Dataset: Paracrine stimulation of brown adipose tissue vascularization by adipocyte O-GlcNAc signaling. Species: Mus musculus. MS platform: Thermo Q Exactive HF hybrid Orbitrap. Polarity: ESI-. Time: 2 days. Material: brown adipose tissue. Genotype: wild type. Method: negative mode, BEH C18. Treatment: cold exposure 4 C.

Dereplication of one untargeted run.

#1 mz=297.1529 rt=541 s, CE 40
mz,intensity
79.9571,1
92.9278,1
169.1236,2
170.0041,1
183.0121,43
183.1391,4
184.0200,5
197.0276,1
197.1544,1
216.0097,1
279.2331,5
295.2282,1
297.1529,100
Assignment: Likely formula C16H26O3S ([M-H]-, ion C16H25O3S-).
Structure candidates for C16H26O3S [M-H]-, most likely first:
4-decan-3-ylbenzenesulfonic acid, CCCCCCCC(CC)c1ccc(S(=O)(=O)O)cc1 (0.12)
4-decan-2-ylbenzenesulfonic acid, CCCCCCCCC(C)c1ccc(S(=O)(=O)O)cc1 (0.07)
4-decylbenzenesulfonic acid, CCCCCCCCCCc1ccc(S(=O)(=O)O)cc1 (0.05)
4-decan-5-ylbenzenesulfonic acid, CCCCCC(CCCC)c1ccc(S(=O)(=O)O)cc1 (0.04)
C10-LAS, CCCCCCC(CCC)c1ccc(S(=O)(=O)O)cc1 (0.04)
something else (0.68)
Fragment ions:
297.1529 precursor
184.0200 C8H8O3S-•
183.1391 C11H19O2-
183.0121 C8H7O3S-
169.1236 C10H17O2-

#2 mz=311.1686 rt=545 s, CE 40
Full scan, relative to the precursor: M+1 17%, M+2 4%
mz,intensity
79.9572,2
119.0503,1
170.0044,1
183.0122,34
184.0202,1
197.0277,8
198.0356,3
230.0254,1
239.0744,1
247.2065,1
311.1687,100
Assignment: Composition C17H27O3S-; not identified further.
Fragment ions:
311.1687 precursor
197.0277 C9H9O3S-
183.0122 C8H7O3S-

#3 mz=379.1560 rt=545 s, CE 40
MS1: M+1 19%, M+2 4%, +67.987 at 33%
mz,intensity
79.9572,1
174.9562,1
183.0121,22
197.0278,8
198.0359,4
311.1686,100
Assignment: Likely formula C17H28O3S ([M-H+HCOONa]-, ion C18H28NaO5S-). This ion alone may not settle the call.
Fragment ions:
311.1686 C17H27O3S- (CHNaO2 lost)
197.0278 C9H9O3S-
183.0121 C8H7O3S-

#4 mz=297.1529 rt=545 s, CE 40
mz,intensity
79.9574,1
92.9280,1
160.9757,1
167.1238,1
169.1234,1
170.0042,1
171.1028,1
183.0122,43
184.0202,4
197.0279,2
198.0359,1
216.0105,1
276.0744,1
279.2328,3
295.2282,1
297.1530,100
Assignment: Likely formula C16H26O3S ([M-H]-, ion C16H25O3S-). Likely class: Benzene and substituted derivatives.
Structure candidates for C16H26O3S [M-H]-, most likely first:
4-decan-3-ylbenzenesulfonic acid, CCCCCCCC(CC)c1ccc(S(=O)(=O)O)cc1 (0.13)
4-decan-2-ylbenzenesulfonic acid, CCCCCCCCC(C)c1ccc(S(=O)(=O)O)cc1 (0.07)
4-decylbenzenesulfonic acid, CCCCCCCCCCc1ccc(S(=O)(=O)O)cc1 (0.05)
4-decan-5-ylbenzenesulfonic acid, CCCCCC(CCCC)c1ccc(S(=O)(=O)O)cc1 (0.04)
C10-LAS, CCCCCCC(CCC)c1ccc(S(=O)(=O)O)cc1 (0.04)
something else (0.67)
Fragment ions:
297.1530 precursor
184.0202 C8H8O3S-•
183.0122 C8H7O3S-

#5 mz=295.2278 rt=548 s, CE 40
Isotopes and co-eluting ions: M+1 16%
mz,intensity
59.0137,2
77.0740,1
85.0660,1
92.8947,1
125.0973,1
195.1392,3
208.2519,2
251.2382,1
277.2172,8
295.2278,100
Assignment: Likely formula C18H32O3 ([M-H]-, ion C18H31O3-).
Fragment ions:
295.2278 precursor
277.2172 C18H29O2- (H2O lost)
251.2382 C17H31O- (CO2 lost)
195.1392 C12H19O2-
125.0973 C8H13O-
85.0660 C5H9O-
59.0137 C2H3O2-

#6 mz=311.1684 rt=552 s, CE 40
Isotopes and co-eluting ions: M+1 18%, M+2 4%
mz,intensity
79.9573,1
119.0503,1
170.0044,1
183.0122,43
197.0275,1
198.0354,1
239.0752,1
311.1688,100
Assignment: Composition C17H27O3S-; not identified further. Likely class: Benzene and substituted derivatives.
Fragment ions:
311.1688 precursor
183.0122 C8H7O3S-

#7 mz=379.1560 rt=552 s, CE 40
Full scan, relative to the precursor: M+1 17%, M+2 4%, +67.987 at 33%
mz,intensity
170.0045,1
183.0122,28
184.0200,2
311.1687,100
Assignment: Likely formula C17H28O3S ([M-H+HCOONa]-, ion C18H28NaO5S-). This ion alone may not settle the call.
Fragment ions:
311.1687 C17H27O3S- (CHNaO2 lost)
183.0122 C8H7O3S-

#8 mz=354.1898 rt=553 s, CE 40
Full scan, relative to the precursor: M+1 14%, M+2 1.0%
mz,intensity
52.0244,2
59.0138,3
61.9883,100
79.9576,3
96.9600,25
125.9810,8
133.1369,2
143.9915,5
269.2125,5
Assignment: No annotation.

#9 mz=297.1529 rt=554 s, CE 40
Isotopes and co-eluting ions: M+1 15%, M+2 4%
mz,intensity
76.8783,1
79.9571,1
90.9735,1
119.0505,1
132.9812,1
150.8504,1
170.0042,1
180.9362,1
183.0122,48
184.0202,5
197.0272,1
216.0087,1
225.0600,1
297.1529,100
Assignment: Likely formula C16H26O3S ([M-H]-, ion C16H25O3S-). Likely class: Benzene and substituted derivatives.
Structure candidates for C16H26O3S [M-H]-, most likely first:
4-decan-3-ylbenzenesulfonic acid, CCCCCCCC(CC)c1ccc(S(=O)(=O)O)cc1 (0.13)
4-decan-2-ylbenzenesulfonic acid, CCCCCCCCC(C)c1ccc(S(=O)(=O)O)cc1 (0.07)
4-decylbenzenesulfonic acid, CCCCCCCCCCc1ccc(S(=O)(=O)O)cc1 (0.05)
4-decan-5-ylbenzenesulfonic acid, CCCCCC(CCCC)c1ccc(S(=O)(=O)O)cc1 (0.04)
C10-LAS, CCCCCCC(CCC)c1ccc(S(=O)(=O)O)cc1 (0.04)
something else (0.67)
Fragment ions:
297.1529 precursor
184.0202 C8H8O3S-•
183.0122 C8H7O3S-

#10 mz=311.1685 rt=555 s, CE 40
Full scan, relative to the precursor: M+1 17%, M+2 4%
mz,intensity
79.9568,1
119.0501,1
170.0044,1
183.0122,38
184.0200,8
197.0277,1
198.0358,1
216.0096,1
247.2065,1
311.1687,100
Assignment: Composition C17H27O3S-; not identified further.
Fragment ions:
311.1687 precursor
184.0200 C8H8O3S-•
183.0122 C8H7O3S-

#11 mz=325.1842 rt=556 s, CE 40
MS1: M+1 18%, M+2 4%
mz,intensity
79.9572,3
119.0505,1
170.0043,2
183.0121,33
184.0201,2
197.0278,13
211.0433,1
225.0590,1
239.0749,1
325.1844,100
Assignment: Composition C18H29O3S-; not identified further.
Fragment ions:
325.1844 precursor
197.0278 C9H9O3S-
183.0121 C8H7O3S-

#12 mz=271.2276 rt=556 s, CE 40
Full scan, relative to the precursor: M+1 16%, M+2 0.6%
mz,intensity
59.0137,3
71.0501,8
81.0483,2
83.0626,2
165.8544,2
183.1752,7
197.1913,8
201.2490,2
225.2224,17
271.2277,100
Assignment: Composition C16H31O3-; not identified further. Likely class: Fatty Acyls.
Fragment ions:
271.2277 precursor
225.2224 C15H29O- (CH2O2 lost)
197.1913 C13H25O- (C3H6O2 lost)
183.1752 C12H23O- (C4H8O2 lost)
71.0501 C4H7O-
59.0137 C2H3O2-

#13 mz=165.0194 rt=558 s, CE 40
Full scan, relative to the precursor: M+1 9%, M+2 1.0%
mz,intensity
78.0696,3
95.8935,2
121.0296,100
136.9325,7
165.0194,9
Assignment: Likely formula C8H6O4 ([M-H]-, ion C8H5O4-).
Structure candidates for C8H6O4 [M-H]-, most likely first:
Terephthalic acid, O=C(O)c1ccc(C(=O)O)cc1 (0.34)
something else (0.66)
Fragment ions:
165.0194 precursor
121.0296 C7H5O2- (CO2 lost)

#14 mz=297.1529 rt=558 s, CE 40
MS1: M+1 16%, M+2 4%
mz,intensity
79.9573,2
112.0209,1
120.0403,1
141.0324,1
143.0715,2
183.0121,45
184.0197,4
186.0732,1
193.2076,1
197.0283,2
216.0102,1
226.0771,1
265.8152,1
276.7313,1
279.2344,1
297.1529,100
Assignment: Likely formula C16H26O3S ([M-H]-, ion C16H25O3S-).
Structure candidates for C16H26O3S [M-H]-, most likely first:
4-decan-3-ylbenzenesulfonic acid, CCCCCCCC(CC)c1ccc(S(=O)(=O)O)cc1 (0.12)
4-decan-2-ylbenzenesulfonic acid, CCCCCCCCC(C)c1ccc(S(=O)(=O)O)cc1 (0.07)
4-decylbenzenesulfonic acid, CCCCCCCCCCc1ccc(S(=O)(=O)O)cc1 (0.05)
4-decan-5-ylbenzenesulfonic acid, CCCCCC(CCCC)c1ccc(S(=O)(=O)O)cc1 (0.04)
C10-LAS, CCCCCCC(CCC)c1ccc(S(=O)(=O)O)cc1 (0.04)
something else (0.68)
Fragment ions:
297.1529 precursor
197.0283 C9H9O3S-
183.0121 C8H7O3S-
143.0715 C7H11O3-

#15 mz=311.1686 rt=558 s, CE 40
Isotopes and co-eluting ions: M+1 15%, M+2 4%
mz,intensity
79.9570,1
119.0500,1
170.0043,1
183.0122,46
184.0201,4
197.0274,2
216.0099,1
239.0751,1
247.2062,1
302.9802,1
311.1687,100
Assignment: Composition C17H27O3S-; not identified further.
Fragment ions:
311.1687 precursor
183.0122 C8H7O3S-

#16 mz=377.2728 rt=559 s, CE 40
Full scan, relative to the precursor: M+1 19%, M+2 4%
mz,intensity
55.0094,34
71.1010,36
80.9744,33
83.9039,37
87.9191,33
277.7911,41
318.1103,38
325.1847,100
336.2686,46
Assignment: Not annotated.

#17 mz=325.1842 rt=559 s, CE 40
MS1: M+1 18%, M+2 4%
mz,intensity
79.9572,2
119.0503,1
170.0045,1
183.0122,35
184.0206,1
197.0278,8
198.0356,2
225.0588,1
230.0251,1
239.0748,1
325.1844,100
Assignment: Composition C18H29O3S-; not identified further. Likely class: Benzene and substituted derivatives.
Fragment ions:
325.1844 precursor
197.0278 C9H9O3S-
183.0122 C8H7O3S-

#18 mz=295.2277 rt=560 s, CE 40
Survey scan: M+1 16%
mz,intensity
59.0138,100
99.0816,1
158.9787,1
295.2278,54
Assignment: Composition C18H31O3-; not identified further.
Structure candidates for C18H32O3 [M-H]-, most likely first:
CC(=O)OCCC1C(C)(O)CCC2C(C)(C)CCCC21C (0.12)
something else (0.88)
Fragment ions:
295.2278 precursor
59.0138 C2H3O2-

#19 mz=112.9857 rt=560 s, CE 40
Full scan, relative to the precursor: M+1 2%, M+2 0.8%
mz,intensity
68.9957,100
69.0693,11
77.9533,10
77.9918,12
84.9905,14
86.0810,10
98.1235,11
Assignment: Likely formula C2HF3O2 ([M-H]-, ion C2F3O2-).
Structure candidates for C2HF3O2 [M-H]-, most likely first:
Trifluoroacetic acid, O=C(O)C(F)(F)F (0.46)
2,2-difluoro-2-hydroxyacetyl fluoride, O=C(F)C(O)(F)F (0.20)
difluoromethyl carbonofluoridate, O=C(F)OC(F)F (0.03)
something else (0.31)
Fragment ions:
84.9905 CF3O- (CO lost)
68.9957 CF3- (CO2 lost)

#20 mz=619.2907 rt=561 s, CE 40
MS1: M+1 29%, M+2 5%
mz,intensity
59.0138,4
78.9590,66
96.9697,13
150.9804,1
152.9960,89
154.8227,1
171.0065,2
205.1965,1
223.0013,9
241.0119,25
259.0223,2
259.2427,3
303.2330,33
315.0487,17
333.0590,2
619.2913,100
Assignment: Fragments are those of a lysophosphatidylinositol. Mass fits LPI 20:4, C29H49O12P, as [M-H]-.
Fragment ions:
619.2913 precursor
315.0487 C9H16O10P-
303.2330 C20H31O2-
241.0119 C6H10O8P-
223.0013 C6H8O7P-
152.9960 C3H6O5P-
96.9697 H2O4P-
78.9590 O3P-
59.0138 C2H3O2-

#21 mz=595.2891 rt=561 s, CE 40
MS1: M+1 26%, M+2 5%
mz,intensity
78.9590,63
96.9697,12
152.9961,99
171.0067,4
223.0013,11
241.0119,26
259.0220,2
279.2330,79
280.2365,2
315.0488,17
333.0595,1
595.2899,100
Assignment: Lipid: LPI 18:2 (C27H49O12P, [M-H]-).
Fragment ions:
595.2899 precursor
315.0488 C9H16O10P-
279.2330 C18H31O2-
241.0119 C6H10O8P-
223.0013 C6H8O7P-
152.9961 C3H6O5P-
96.9697 H2O4P-
78.9590 O3P-

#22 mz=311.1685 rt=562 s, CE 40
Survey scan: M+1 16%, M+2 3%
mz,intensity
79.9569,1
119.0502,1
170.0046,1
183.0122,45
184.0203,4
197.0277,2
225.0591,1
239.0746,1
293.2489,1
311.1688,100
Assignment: Likely formula C17H28O3S ([M-H]-, ion C17H27O3S-).
Structure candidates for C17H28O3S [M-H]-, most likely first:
4-undecan-3-ylbenzenesulfonic acid, CCCCCCCCC(CC)c1ccc(S(=O)(=O)O)cc1 (0.13)
4-undecan-6-ylbenzenesulfonic acid, CCCCCC(CCCCC)c1ccc(S(=O)(=O)O)cc1 (0.11)
C11-LAS, CCCCCCC(CCCC)c1ccc(S(=O)(=O)O)cc1 (0.07)
4-undecan-2-ylbenzenesulfonic acid, CCCCCCCCCC(C)c1ccc(S(=O)(=O)O)cc1 (0.07)
something else (0.62)
Fragment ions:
311.1688 precursor
183.0122 C8H7O3S-

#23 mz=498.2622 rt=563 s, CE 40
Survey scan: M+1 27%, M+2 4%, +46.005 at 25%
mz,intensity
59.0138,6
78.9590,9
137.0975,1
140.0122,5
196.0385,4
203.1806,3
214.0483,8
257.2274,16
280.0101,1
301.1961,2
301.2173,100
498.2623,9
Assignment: Fragments are those of a lysophosphatidylethanolamine. Mass fits LPE 20:5, C25H42NO7P, as [M-H]-.
Fragment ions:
498.2623 precursor
301.2173 C20H29O2-
257.2274 C19H29-
214.0483 C5H13NO6P-
196.0385 C5H11NO5P-
140.0122 C2H7NO4P-
78.9590 O3P-
59.0138 C2H3O2-

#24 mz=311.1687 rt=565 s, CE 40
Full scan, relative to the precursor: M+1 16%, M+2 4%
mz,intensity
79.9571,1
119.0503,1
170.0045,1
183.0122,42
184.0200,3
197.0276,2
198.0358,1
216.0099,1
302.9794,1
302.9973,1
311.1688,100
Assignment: Likely formula C17H28O3S ([M-H]-, ion C17H27O3S-).
Structure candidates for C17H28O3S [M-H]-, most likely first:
4-undecan-3-ylbenzenesulfonic acid, CCCCCCCCC(CC)c1ccc(S(=O)(=O)O)cc1 (0.13)
4-undecan-6-ylbenzenesulfonic acid, CCCCCC(CCCCC)c1ccc(S(=O)(=O)O)cc1 (0.11)
C11-LAS, CCCCCCC(CCCC)c1ccc(S(=O)(=O)O)cc1 (0.07)
4-undecan-2-ylbenzenesulfonic acid, CCCCCCCCCC(C)c1ccc(S(=O)(=O)O)cc1 (0.07)
something else (0.62)
Fragment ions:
311.1688 precursor
197.0276 C9H9O3S-
183.0122 C8H7O3S-

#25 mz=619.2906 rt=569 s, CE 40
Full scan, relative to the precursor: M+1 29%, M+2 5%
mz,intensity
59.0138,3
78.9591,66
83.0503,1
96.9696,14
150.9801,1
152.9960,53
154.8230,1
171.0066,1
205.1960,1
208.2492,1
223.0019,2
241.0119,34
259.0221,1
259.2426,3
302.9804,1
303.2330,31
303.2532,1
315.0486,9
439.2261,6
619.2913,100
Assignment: LPI 20:4, C29H49O12P, [M-H]-; lysophosphatidylinositol by its class-specific fragments.
Fragment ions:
619.2913 precursor
439.2261 C23H36O6P-
315.0486 C9H16O10P-
303.2330 C20H31O2-
259.2426 C19H31-
241.0119 C6H10O8P-
152.9960 C3H6O5P-
96.9696 H2O4P-
78.9591 O3P-
59.0138 C2H3O2-
